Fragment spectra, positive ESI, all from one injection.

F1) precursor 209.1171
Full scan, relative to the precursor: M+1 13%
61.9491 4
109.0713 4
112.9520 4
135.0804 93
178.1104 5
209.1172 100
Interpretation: Composition C12H17O3+; not identified further. Observed at 1377 s. CE 23.
Assigned peaks: 135.0804: C9H11O+; 209.1172: C12H17O3+ precursor

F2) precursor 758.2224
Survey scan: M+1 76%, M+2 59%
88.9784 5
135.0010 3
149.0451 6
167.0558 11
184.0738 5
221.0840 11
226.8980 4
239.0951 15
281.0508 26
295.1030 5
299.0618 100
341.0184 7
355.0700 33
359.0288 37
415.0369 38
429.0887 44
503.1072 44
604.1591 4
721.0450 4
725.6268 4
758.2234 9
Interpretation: No confident match or formula. Observed at 1380 s. CE 23.

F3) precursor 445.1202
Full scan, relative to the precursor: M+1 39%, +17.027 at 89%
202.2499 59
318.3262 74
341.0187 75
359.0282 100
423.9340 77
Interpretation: Unassigned. Observed at 1404 s. CE 23.

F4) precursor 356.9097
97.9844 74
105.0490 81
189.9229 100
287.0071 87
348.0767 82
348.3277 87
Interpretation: Unknown. Observed at 1406 s. CE 23.

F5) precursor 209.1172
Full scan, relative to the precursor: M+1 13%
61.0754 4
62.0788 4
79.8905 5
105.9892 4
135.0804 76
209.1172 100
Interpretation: Composition C12H17O3+; not identified further. Observed at 1409 s. CE 23.
Assigned peaks: 135.0804: C9H11O+; 209.1172: C12H17O3+ precursor

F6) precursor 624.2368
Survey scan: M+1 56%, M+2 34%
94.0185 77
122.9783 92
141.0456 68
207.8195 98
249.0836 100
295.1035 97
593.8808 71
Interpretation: No annotation. Observed at 1410 s. CE 23.

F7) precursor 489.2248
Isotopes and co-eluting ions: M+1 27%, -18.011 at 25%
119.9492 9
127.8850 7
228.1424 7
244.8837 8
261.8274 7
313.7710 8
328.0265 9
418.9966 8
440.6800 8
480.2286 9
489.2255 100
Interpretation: No confident match or formula. Observed at 1423 s. CE 23.

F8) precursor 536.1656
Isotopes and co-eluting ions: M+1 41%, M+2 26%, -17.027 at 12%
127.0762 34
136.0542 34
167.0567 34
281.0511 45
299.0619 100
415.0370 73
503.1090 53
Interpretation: No annotation. Observed at 1424 s. CE 23.

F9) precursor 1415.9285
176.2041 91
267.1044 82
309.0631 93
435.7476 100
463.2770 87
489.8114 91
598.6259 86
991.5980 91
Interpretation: Not annotated. Observed at 1436 s. CE 23.

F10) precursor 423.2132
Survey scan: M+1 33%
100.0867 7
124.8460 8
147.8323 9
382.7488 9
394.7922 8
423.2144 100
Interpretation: Not annotated. Observed at 1446 s. CE 23.

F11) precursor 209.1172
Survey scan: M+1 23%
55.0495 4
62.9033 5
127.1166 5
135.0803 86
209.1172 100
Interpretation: Composition C12H17O3+; not identified further. Observed at 1452 s. CE 23.
Assigned peaks: 135.0803: C9H11O+; 209.1172: C12H17O3+ precursor

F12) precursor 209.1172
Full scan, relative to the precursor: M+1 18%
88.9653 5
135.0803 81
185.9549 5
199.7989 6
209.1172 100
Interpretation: Composition C12H17O3+; not identified further. Observed at 1463 s. CE 23.
Assigned peaks: 135.0803: C9H11O+; 209.1172: C12H17O3+ precursor

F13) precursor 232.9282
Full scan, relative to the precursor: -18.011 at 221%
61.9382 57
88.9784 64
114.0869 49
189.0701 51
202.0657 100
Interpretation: Not annotated. Observed at 1467 s. CE 23.

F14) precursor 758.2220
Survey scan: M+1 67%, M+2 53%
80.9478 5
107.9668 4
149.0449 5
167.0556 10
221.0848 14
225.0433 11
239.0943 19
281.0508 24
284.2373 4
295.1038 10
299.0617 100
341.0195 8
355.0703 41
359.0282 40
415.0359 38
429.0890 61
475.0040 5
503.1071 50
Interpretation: Not annotated. Observed at 1476 s. CE 23.

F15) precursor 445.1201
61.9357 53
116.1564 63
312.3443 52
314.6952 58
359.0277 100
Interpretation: Unknown. Observed at 1485 s. CE 23.

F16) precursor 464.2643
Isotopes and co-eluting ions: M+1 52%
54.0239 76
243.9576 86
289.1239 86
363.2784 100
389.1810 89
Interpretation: No confident match or formula. Observed at 1490 s. CE 23.

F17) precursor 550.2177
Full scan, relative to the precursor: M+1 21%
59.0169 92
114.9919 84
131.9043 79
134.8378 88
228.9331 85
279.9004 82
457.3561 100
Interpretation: Not annotated. Observed at 1494 s. CE 23.

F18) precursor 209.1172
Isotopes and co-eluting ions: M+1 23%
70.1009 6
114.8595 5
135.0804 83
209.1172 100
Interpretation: Composition C12H17O3+; not identified further. Observed at 1495 s. CE 23.
Assigned peaks: 135.0804: C9H11O+; 209.1172: C12H17O3+ precursor

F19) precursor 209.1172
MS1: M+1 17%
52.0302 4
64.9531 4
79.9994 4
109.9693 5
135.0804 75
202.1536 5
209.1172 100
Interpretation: Composition C12H17O3+; not identified further. Observed at 1506 s. CE 23.
Assigned peaks: 135.0804: C9H11O+; 209.1172: C12H17O3+ precursor

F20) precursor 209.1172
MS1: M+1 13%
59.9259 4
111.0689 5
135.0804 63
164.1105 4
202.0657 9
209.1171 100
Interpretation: Composition C12H17O3+; not identified further. Observed at 1516 s. CE 23.
Assigned peaks: 135.0804: C9H11O+; 209.1171: C12H17O3+ precursor

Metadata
Sample origin: Homo sapiens
Mass spectrometer: Thermo Orbitrap Exploris 240
Sample metadata: time: 72 hours post infection; treatment: mock infection; strain: HFF-hTERT fibroblasts; material: cultured fibroblast cells; infection status: Uninfected; sample source: Primary human fibroblast cells (HFF)
Study: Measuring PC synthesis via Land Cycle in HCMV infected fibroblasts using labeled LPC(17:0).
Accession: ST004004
